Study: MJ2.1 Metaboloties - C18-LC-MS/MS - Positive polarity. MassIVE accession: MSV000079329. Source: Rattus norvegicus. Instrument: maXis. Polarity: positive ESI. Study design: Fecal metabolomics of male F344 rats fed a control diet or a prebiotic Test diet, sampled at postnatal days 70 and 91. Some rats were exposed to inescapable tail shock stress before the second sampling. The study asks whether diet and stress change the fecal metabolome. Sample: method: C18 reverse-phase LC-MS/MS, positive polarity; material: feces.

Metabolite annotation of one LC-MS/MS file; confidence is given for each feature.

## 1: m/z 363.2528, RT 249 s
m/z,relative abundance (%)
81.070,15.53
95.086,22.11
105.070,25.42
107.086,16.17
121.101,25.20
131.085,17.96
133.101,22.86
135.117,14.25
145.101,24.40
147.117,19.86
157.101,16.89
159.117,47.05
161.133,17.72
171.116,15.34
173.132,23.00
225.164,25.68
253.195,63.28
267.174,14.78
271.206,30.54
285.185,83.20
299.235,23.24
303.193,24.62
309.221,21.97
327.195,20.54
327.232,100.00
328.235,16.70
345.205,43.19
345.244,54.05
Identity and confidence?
Composition C22H35O4+; not identified further. Likely class: Steroids and steroid derivatives.
Assigned peaks: 81.070 = C6H9+ | 95.086 = C7H11+ | 105.070 = C8H9+ | 107.086 = C8H11+ | 121.101 = C9H13+ | 131.085 = C10H11+ | 133.101 = C10H13+ | 135.117 = C10H15+ | 145.101 = C11H13+ | 147.117 = C11H15+ | 157.101 = C12H13+ | 159.117 = C12H15+ | 161.133 = C12H17+ | 171.116 = C13H15+ loss of C9H20O4 | 173.132 = C13H17+ loss of C9H18O4 | 253.195 = C19H25+ loss of C3H10O4 | 267.174 = C19H23O+ loss of C3H12O3 | 271.206 = C19H27O+ loss of C3H8O3 | 285.185 = C19H25O2+ loss of C3H10O2 | 309.221 = C22H29O+ loss of 3 H2O | 327.232 = C22H31O2+ loss of 2 H2O | 345.244 = C22H33O3+ loss of H2O

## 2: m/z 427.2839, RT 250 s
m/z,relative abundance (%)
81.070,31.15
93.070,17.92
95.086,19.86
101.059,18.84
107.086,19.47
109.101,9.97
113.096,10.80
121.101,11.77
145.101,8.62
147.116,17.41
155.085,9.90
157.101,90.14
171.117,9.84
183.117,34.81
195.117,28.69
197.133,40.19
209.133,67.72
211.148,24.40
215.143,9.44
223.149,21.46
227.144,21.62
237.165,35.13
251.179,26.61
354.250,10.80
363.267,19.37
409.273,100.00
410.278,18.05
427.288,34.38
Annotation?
Composition C27H39O4+; not identified further.
Assigned peaks: 81.070 = C6H9+ | 93.070 = C7H9+ | 95.086 = C7H11+ | 101.059 = C5H9O2+ | 107.086 = C8H11+ | 109.101 = C8H13+ | 113.096 = C7H13O+ | 121.101 = C9H13+ | 145.101 = C11H13+ | 147.116 = C11H15+ | 155.085 = C12H11+ | 157.101 = C12H13+ | 171.117 = C13H15+ | 183.117 = C14H15+ | 195.117 = C15H15+ | 197.133 = C15H17+ | 209.133 = C16H17+ | 211.148 = C16H19+ | 215.143 = C15H19O+ | 223.149 = C17H19+ | 227.144 = C16H19O+ | 237.165 = C18H21+ loss of C9H18O4 | 251.179 = C19H23+ loss of C8H16O4 | 363.267 = C26H35O+ loss of CH2O2 + H2O | 409.273 = C27H37O3+ loss of H2O | 427.288 = C27H39O4+ (precursor)

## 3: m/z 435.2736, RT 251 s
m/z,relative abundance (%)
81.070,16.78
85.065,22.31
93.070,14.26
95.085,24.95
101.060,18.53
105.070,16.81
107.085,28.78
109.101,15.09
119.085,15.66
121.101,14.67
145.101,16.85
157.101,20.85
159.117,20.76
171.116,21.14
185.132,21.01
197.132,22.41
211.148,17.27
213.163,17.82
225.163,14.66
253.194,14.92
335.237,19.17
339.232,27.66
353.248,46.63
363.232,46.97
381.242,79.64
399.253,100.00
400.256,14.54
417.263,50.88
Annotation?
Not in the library, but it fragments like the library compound (CC(CCC(=O)O)C1CCC2C3C(=O)C(O)C4CC(O)CCC4(C)C3CCC12C) offset by +27.9949 = +CO. Formula C25H38O6, [M+H]+. The link is tentative.
Assigned peaks: 81.070 = C6H9+ | 93.070 = C7H9+ | 95.085 = C7H11+ | 105.070 = C8H9+ | 107.085 = C8H11+ | 109.101 = C8H13+ | 119.085 = C9H11+ | 121.101 = C9H13+ | 145.101 = C11H13+ | 157.101 = C12H13+ | 159.117 = C12H15+ | 171.116 = C13H15+ | 185.132 = C14H17+ | 197.132 = C15H17+ | 211.148 = C16H19+ | 225.163 = C17H21+ | 335.237 = C24H31O+ loss of CH8O5 | 339.232 = C23H31O2+ loss of C2H8O4 | 353.248 = C24H33O2+ loss of CH6O4 | 363.232 = C25H31O2+ loss of H8O4 | 381.242 = C25H33O3+ loss of 3 H2O | 399.253 = C25H35O4+ loss of 2 H2O | 417.263 = C25H37O5+ loss of H2O

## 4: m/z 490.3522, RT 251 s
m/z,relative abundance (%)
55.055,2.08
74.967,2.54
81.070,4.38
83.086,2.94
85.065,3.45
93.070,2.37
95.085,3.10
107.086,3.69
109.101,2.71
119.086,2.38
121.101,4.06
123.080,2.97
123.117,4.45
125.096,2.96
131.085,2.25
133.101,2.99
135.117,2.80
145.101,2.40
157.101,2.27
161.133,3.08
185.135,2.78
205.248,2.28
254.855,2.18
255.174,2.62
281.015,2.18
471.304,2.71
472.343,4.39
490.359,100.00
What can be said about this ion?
Unknown.

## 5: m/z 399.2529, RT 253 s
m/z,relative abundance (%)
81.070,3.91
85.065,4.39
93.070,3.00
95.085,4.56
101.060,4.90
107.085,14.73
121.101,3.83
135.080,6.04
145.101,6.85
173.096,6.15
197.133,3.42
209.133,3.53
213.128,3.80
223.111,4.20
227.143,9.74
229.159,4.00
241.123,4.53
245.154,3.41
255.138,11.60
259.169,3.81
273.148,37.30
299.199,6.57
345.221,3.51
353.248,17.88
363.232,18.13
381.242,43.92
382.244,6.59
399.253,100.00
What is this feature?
Composition C25H35O4+; not identified further.
Assigned peaks: 81.070 = C6H9+ | 85.065 = C5H9O+ | 93.070 = C7H9+ | 95.085 = C7H11+ | 101.060 = C5H9O2+ | 107.085 = C8H11+ | 121.101 = C9H13+ | 135.080 = C9H11O+ | 145.101 = C11H13+ | 173.096 = C12H13O+ | 197.133 = C15H17+ | 209.133 = C16H17+ loss of C9H18O4 | 213.128 = C15H17O+ loss of C10H18O3 | 223.111 = C16H15O+ loss of C9H20O3 | 227.143 = C16H19O+ loss of C9H16O3 | 229.159 = C16H21O+ loss of C9H14O3 | 241.123 = C16H17O2+ loss of C9H18O2 | 245.154 = C16H21O2+ loss of C9H14O2 | 255.138 = C17H19O2+ loss of C8H16O2 | 259.169 = C17H23O2+ loss of C8H12O2 | 273.148 = C17H21O3+ loss of C8H14O | 345.221 = C25H29O+ loss of 3 H2O | 353.248 = C24H33O2+ loss of CH2O2 | 363.232 = C25H31O2+ loss of 2 H2O | 381.242 = C25H33O3+ loss of H2O | 399.253 = C25H35O4+ (precursor)

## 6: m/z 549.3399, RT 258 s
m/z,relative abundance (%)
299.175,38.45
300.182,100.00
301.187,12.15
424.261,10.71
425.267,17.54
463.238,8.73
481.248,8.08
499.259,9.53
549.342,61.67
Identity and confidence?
Unknown.

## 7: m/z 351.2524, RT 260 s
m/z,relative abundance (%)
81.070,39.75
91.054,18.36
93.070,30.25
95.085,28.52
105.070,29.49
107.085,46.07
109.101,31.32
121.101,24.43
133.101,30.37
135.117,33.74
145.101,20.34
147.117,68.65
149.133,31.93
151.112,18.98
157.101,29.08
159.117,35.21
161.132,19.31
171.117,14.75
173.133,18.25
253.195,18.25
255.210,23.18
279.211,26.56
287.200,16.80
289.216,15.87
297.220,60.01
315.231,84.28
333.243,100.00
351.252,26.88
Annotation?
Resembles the [M+H-H2O]+ spectrum of aphidicolin (CC1(CO)C(O)CCC2(C)C1CCC1CC3CC12CCC3(O)CO, m/z 321.2424); the precursor differs by +CH2O. Ion formula C21H35O4+. Treat the relationship as a lead only.
Assigned peaks: 81.070 = C6H9+ | 91.054 = C7H7+ | 93.070 = C7H9+ | 95.085 = C7H11+ | 105.070 = C8H9+ | 107.085 = C8H11+ | 109.101 = C8H13+ | 121.101 = C9H13+ | 133.101 = C10H13+ | 135.117 = C10H15+ | 145.101 = C11H13+ | 147.117 = C11H15+ | 149.133 = C11H17+ | 151.112 = C10H15O+ | 157.101 = C12H13+ loss of C9H22O4 | 159.117 = C12H15+ loss of C9H20O4 | 161.132 = C12H17+ loss of C9H18O4 | 171.117 = C13H15+ loss of C8H20O4 | 173.133 = C13H17+ loss of C8H18O4 | 255.210 = C19H27+ loss of C2H8O4 | 297.220 = C21H29O+ loss of 3 H2O | 315.231 = C21H31O2+ loss of 2 H2O | 333.243 = C21H33O3+ loss of H2O | 351.252 = C21H35O4+ (precursor)

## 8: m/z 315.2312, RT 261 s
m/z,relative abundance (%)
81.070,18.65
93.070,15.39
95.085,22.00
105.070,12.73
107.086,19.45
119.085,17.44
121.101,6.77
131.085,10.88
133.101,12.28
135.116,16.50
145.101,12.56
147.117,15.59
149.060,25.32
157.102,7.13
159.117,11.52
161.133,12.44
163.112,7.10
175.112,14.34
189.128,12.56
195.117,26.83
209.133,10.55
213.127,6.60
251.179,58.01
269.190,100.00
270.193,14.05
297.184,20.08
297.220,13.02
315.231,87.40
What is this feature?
Composition C21H31O2+; not identified further.
Assigned peaks: 81.070 = C6H9+ | 93.070 = C7H9+ | 95.085 = C7H11+ | 105.070 = C8H9+ | 107.086 = C8H11+ | 119.085 = C9H11+ loss of C12H20O2 | 121.101 = C9H13+ loss of C12H18O2 | 131.085 = C10H11+ loss of C11H20O2 | 133.101 = C10H13+ loss of C11H18O2 | 135.116 = C10H15+ loss of C11H16O2 | 145.101 = C11H13+ loss of C10H18O2 | 147.117 = C11H15+ loss of C10H16O2 | 149.060 = C9H9O2+ loss of C12H22 | 157.102 = C12H13+ loss of C9H18O2 | 159.117 = C12H15+ loss of C9H16O2 | 161.133 = C12H17+ loss of C9H14O2 | 163.112 = C11H15O+ loss of C10H16O | 175.112 = C12H15O+ loss of C9H16O | 189.128 = C13H17O+ loss of C8H14O | 213.127 = C15H17O+ loss of C6H14O | 251.179 = C19H23+ loss of C2H8O2 | 269.190 = C19H25O+ loss of C2H6O | 297.220 = C21H29O+ loss of H2O | 315.231 = C21H31O2+ (precursor)
